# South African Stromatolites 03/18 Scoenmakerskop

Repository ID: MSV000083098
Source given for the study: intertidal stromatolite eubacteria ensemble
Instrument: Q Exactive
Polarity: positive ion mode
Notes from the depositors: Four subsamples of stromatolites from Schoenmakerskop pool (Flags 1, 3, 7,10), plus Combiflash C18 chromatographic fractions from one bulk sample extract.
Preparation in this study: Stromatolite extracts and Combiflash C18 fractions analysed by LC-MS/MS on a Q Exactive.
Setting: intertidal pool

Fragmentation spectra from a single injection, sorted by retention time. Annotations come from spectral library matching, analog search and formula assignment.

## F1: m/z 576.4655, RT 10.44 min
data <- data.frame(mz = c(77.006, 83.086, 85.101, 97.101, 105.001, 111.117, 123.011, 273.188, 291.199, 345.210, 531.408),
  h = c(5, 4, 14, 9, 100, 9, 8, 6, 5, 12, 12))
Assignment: Ion C32H66NO5S+, likely [M+NH4]+ of C32H62O5S; structure open. Class: Carboxylic acids and derivatives. Estimated probability 0.95.
Peak formulas, by exact mass: m/z 77.006 C2H5OS+; m/z 83.086 C6H11+; m/z 85.101 C6H13+; m/z 97.101 C7H13+; m/z 105.001 C3H5O2S+; m/z 111.117 C8H15+; m/z 123.011 C3H7O3S+; m/z 273.188 C15H29O2S+; m/z 291.199 C15H31O3S+; m/z 531.408 C30H59O5S+

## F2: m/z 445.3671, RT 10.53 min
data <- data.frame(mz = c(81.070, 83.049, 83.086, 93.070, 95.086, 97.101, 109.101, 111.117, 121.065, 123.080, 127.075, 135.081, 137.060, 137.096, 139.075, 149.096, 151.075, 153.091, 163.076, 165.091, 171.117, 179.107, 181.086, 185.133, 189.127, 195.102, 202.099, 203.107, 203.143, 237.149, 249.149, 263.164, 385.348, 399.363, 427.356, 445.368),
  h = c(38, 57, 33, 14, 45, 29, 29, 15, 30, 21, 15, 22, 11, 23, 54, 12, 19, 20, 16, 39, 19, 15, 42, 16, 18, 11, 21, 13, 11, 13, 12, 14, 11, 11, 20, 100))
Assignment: Composition C29H49O3+; not identified further. Estimated probability 0.90.
Peak formulas, by exact mass: m/z 81.070 C6H9+; m/z 83.049 C5H7O+; m/z 83.086 C6H11+; m/z 93.070 C7H9+; m/z 95.086 C7H11+; m/z 97.101 C7H13+; m/z 109.101 C8H13+; m/z 111.117 C8H15+; m/z 121.065 C8H9O+; m/z 123.080 C8H11O+; m/z 127.075 C7H11O2+; m/z 135.081 C9H11O+; m/z 137.060 C8H9O2+; m/z 137.096 C9H13O+; m/z 139.075 C8H11O2+; m/z 149.096 C10H13O+; m/z 151.075 C9H11O2+; m/z 153.091 C9H13O2+; m/z 163.076 C10H11O2+; m/z 165.091 C10H13O2+; m/z 171.117 C13H15+; m/z 179.107 C11H15O2+; m/z 181.086 C10H13O3+; m/z 185.133 C14H17+; m/z 189.127 C13H17O+; m/z 195.102 C11H15O3+; m/z 202.099 C13H14O2+•; m/z 203.107 C13H15O2+; m/z 203.143 C14H19O+; m/z 237.149 C14H21O3+; m/z 249.149 C15H21O3+; m/z 263.164 C16H23O3+; m/z 385.348 C27H45O+; m/z 399.363 C28H47O+; m/z 427.356 C29H47O2+; m/z 445.368 precursor

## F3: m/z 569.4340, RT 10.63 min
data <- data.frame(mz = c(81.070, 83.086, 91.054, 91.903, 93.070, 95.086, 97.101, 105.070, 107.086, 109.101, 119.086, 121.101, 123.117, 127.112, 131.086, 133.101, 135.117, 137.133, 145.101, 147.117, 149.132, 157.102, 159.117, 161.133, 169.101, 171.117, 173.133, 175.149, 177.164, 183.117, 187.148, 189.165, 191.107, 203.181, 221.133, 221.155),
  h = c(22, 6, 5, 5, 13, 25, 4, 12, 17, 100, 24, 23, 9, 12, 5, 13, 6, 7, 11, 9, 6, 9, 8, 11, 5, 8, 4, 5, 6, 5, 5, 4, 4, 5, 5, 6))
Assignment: Ion C40H57O2+, likely [M+H]+ of C40H56O2; structure open. Class: Prenol lipids. Estimated probability 0.92.
Structure candidates for C40H56O2 [M+H]+, most likely first: Zeaxanthin, CC(C=CC=C(C)C=CC1=C(C)CC(O)CC1(C)C)=CC=CC=C(C)C=CC=C(C)C=CC1=C(C)CC(O)CC1(C)C (0.30); CC(C=CC=C(C)C=CC1=C(C)CCCC1(C)C)=CC=CC=C(C)C=CC=C(C)C1=CC2C(C)(C)CC(O)CC2(C)O1 (0.05); Cryptocapsin, CC(C=CC=C(C)C=CC(=O)C1(C)CC(O)CC1(C)C)=CC=CC=C(C)C=CC=C(C)C=CC1=C(C)CCCC1(C)C (0.04); none of these (0.61)
Peak formulas, by exact mass: m/z 81.070 C6H9+; m/z 83.086 C6H11+; m/z 91.054 C7H7+; m/z 93.070 C7H9+; m/z 95.086 C7H11+; m/z 97.101 C7H13+; m/z 105.070 C8H9+; m/z 107.086 C8H11+; m/z 109.101 C8H13+; m/z 119.086 C9H11+; m/z 123.117 C9H15+; m/z 127.112 C8H15O+; m/z 131.086 C10H11+; m/z 133.101 C10H13+; m/z 135.117 C10H15+; m/z 137.133 C10H17+; m/z 145.101 C11H13+; m/z 147.117 C11H15+; m/z 149.132 C11H17+; m/z 157.102 C12H13+; m/z 159.117 C12H15+; m/z 161.133 C12H17+; m/z 169.101 C13H13+; m/z 171.117 C13H15+; m/z 173.133 C13H17+; m/z 175.149 C13H19+; m/z 177.164 C13H21+; m/z 183.117 C14H15+; m/z 187.148 C14H19+; m/z 203.181 C15H23+; m/z 221.133 C17H17+; m/z 221.155 C14H21O2+

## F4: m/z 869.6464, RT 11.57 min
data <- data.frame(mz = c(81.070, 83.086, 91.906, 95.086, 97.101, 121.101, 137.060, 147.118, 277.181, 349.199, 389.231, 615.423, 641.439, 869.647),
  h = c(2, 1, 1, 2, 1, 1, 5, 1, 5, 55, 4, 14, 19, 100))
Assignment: Unknown.

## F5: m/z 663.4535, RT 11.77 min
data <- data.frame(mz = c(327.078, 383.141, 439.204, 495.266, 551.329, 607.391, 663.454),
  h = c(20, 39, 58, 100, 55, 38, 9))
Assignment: Neutral formula C42H63O4P ([M+H]+); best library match Tris(2,4-di-tert-butylphenyl)phosphate, SMILES CC(C)(C)c1ccc(OP(=O)(Oc2ccc(C(C)(C)C)cc2C(C)(C)C)Oc2ccc(C(C)(C)C)cc2C(C)(C)C)c(C(C)(C)C)c1. Stereochemistry is not determined.
Peak formulas, by exact mass: m/z 383.141 C22H24O4P+; m/z 439.204 C26H32O4P+; m/z 495.266 C30H40O4P+; m/z 551.329 C34H48O4P+; m/z 607.391 C38H56O4P+; m/z 663.454 precursor

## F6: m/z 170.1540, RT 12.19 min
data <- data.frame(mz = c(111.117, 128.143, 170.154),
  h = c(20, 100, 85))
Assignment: Ion C10H20NO+, likely [M+H]+ of C10H19NO; structure open. Estimated probability 0.92.
Peak formulas, by exact mass: m/z 111.117 C8H15+; m/z 128.143 C8H18N+; m/z 170.154 precursor

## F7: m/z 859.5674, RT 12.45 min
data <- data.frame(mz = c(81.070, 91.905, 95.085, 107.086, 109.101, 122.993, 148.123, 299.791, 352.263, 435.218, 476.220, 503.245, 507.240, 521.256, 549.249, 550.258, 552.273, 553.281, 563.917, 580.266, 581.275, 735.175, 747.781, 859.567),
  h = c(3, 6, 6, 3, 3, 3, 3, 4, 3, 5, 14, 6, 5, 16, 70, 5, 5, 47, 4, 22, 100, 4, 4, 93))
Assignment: Not annotated.

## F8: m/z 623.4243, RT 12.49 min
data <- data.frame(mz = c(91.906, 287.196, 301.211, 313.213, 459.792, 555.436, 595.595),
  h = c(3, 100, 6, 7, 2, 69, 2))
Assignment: Unassigned.

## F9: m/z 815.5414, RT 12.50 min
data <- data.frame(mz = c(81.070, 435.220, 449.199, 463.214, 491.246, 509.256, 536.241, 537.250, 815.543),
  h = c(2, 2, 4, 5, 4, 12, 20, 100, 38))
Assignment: Not annotated.

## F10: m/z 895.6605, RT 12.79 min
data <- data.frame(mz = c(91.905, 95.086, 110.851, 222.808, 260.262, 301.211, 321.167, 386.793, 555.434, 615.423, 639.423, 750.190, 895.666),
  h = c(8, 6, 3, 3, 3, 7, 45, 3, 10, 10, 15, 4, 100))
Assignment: No annotation.

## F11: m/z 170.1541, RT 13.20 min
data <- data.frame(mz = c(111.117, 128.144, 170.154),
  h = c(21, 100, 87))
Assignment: Ion C10H20NO+, likely [M+H]+ of C10H19NO; structure open. Estimated probability 0.92.
Peak formulas, by exact mass: m/z 111.117 C8H15+; m/z 128.144 C8H18N+; m/z 170.154 precursor
